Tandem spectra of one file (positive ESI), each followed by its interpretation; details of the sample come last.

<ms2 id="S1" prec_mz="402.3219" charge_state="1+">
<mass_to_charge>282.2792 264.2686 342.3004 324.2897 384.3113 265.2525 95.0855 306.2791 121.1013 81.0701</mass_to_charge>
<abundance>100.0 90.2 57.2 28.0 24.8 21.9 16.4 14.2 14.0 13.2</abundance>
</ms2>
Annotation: Likely formula C22H43NO5 ([M+H]+, ion C22H44NO5+). Confidence 1.00. Observed at 10.8 min.
Peaks:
81.0701 C6H9+
95.0855 C7H11+
264.2686 C18H34N+
265.2525 C18H33O+
282.2792 C18H36NO+
306.2791 C20H36NO+ (loss of C2H8O4)
324.2897 C20H38NO2+ (loss of C2H6O3)
342.3004 C20H40NO3+ (loss of C2H4O2)
384.3113 C22H42NO4+ (loss of H2O)
Possible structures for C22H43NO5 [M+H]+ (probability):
CCCCCCCCCCCCCCC(OC(C)=O)C(O)C(CO)NC(C)=O 0.10
CCCCCCCCCCCCCCC(O)C(O)C(CO)N(C(C)=O)C(C)=O 0.05
[(2R,3S,4R)-2-acetamido-3,4-dihydroxyoctadecyl] acetate, CCCCCCCCCCCCCCC(O)C(O)C(COC(C)=O)NC(C)=O 0.03
CCCCCCCCCCCCCCC(O)C(OC(C)=O)C(CO)NC(C)=O 0.03
not listed 0.79

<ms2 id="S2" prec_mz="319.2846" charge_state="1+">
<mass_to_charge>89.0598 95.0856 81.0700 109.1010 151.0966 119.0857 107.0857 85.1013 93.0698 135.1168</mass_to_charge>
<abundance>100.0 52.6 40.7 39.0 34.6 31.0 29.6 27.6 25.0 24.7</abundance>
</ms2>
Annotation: Likely formula C18H38O4 ([M+H]+, ion C18H39O4+). Confidence 0.92. Observed at 11.0 min.
Peaks:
81.0700 C6H9+
85.1013 C6H13+
93.0698 C7H9+
95.0856 C7H11+
107.0857 C8H11+
109.1010 C8H13+
119.0857 C9H11+
135.1168 C10H15+
151.0966 C6H15O4+
Possible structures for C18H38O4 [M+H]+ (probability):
Triethylene Glycol Monododecyl Ether, CCCCCCCCCCCCOCCOCCOCCO 0.20
not listed 0.80

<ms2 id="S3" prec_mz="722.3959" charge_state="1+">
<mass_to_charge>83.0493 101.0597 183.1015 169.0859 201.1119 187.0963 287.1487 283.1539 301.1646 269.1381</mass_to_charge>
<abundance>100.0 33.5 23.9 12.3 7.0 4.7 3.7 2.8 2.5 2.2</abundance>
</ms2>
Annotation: Likely formula C34H56O15 ([M+NH4]+, ion C34H60NO15+). Class: Carboxylic acids and derivatives. Confidence 0.94. Observed at 10.2 min.
Peaks:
83.0493 C5H7O+
101.0597 C5H9O2+
169.0859 C9H13O3+
183.1015 C10H15O3+
187.0963 C9H15O4+
201.1119 C10H17O4+

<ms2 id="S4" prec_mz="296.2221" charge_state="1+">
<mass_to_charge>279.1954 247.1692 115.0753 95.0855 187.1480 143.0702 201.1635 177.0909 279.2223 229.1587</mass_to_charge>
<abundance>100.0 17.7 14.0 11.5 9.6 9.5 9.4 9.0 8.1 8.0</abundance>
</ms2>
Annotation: Composition C17H30NO3+; not identified further. Confidence 1.00. Observed at 10.6 min.
Peaks:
95.0855 C7H11+
115.0753 C6H11O2+
143.0702 C7H11O3+
187.1480 C14H19+
201.1635 C15H21+ (loss of C2H9NO3)
229.1587 C16H21O+ (loss of CH9NO2)
247.1692 C16H23O2+ (loss of CH7NO)
279.1954 C17H27O3+ (loss of NH3)

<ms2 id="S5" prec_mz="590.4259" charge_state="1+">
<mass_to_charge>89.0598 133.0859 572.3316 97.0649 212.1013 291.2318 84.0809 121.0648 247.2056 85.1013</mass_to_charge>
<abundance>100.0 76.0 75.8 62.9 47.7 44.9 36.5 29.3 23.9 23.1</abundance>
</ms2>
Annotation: Composition C31H60NO9+; not identified further. Confidence 0.99. Observed at 10.7 min.
Peaks:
85.1013 C6H13+
97.0649 C6H9O+
121.0648 C8H9O+
247.2056 C17H27O+
291.2318 C19H31O2+

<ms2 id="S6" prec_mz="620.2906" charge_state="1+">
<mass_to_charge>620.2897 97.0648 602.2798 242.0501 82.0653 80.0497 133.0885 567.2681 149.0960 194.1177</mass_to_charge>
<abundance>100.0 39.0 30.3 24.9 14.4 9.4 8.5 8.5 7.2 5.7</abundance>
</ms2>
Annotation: Formula only (level 4): ion C28H46NO14+; adduct uncertain. Observed at 10.9 min.
Peaks:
80.0497 C5H6N+
82.0653 C5H8N+
97.0648 C6H9O+
149.0960 C10H13O+
194.1177 C11H16NO2+
242.0501 C6H12NO9+
567.2681 C28H41NO11+•
602.2798 C28H44NO13+ (loss of H2O)
620.2897 C28H46NO14+ (precursor)

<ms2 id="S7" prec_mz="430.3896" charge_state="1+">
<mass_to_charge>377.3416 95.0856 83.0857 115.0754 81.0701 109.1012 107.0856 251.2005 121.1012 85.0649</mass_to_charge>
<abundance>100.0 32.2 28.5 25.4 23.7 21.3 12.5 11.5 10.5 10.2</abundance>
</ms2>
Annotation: Likely formula C25H48O4 ([M+NH4]+, ion C25H52NO4+). Confidence 0.96. Observed at 11.0 min.
Peaks:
81.0701 C6H9+
83.0857 C6H11+
85.0649 C5H9O+
95.0856 C7H11+
107.0856 C8H11+
109.1012 C8H13+
115.0754 C6H11O2+
377.3416 C25H45O2+ (loss of 2 H2O + NH3)

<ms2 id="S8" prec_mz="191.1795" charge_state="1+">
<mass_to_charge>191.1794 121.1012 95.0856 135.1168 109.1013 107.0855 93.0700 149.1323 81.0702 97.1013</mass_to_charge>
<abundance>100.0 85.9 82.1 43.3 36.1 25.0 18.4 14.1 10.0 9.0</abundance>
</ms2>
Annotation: Composition C14H23+; not identified further. Confidence 1.00. Observed at 11.0 min.
Peaks:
81.0702 C6H9+
93.0700 C7H9+ (loss of C7H14)
95.0856 C7H11+ (loss of C7H12)
97.1013 C7H13+ (loss of C7H10)
107.0855 C8H11+ (loss of C6H12)
109.1013 C8H13+ (loss of C6H10)
135.1168 C10H15+ (loss of C4H8)
149.1323 C11H17+ (loss of C3H6)
191.1794 C14H23+ (precursor)

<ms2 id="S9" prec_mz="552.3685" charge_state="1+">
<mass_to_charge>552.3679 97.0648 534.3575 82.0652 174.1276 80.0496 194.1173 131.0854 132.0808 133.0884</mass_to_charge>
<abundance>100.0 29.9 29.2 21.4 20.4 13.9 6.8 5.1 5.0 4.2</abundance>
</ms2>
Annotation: Composition C34H50NO5+; not identified further. Confidence 0.91. Observed at 10.6 min.
Peaks:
80.0496 C5H6N+
82.0652 C5H8N+
97.0648 C6H9O+
131.0854 C10H11+
132.0808 C9H10N+
174.1276 C12H16N+
194.1173 C11H16NO2+
534.3575 C34H48NO4+ (loss of H2O)
552.3679 C34H50NO5+ (precursor)

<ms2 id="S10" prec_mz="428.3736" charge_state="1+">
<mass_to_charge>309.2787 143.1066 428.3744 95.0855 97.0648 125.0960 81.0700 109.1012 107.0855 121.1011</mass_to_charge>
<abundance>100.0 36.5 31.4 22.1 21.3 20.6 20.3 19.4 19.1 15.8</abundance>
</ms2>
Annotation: Tentative composition C25H50NO4+. Confidence 0.83. Observed at 10.5 min.
Peaks:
81.0700 C6H9+
95.0855 C7H11+
97.0648 C6H9O+
107.0855 C8H11+
109.1012 C8H13+
125.0960 C8H13O+
143.1066 C8H15O2+
309.2787 C20H37O2+
428.3744 C25H50NO4+ (precursor)

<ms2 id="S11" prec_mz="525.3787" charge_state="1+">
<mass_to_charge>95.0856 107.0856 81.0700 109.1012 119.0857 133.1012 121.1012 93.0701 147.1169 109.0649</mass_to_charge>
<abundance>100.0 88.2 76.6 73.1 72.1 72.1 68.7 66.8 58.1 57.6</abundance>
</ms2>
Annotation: Formula only (level 4): C30H52O7, [M+H]+. Observed at 10.7 min.
Peaks:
81.0700 C6H9+
93.0701 C7H9+
95.0856 C7H11+
107.0856 C8H11+
109.0649 C7H9O+
109.1012 C8H13+
119.0857 C9H11+
147.1169 C11H15+

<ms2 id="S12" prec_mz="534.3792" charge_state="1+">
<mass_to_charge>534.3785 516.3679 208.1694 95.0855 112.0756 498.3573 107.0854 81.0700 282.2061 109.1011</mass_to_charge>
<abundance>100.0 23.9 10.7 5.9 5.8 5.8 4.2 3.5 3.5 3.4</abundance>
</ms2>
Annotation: Composition C31H52NO6+; not identified further. Confidence 0.97. Observed at 10.5 min.
Peaks:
81.0700 C6H9+
95.0855 C7H11+
107.0854 C8H11+
109.1011 C8H13+
112.0756 C6H10NO+
208.1694 C13H22NO+
282.2061 C16H28NO3+
498.3573 C31H48NO4+ (loss of 2 H2O)
516.3679 C31H50NO5+ (loss of H2O)
534.3785 C31H52NO6+ (precursor)

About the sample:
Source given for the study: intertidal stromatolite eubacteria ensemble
Acquired on: Q Exactive
Run details: method: C18 reverse phase, positive ESI, Q Exactive; setting: stromatolite barrage pool; site: S7; material: pool water (dissolved organic matter)
Title: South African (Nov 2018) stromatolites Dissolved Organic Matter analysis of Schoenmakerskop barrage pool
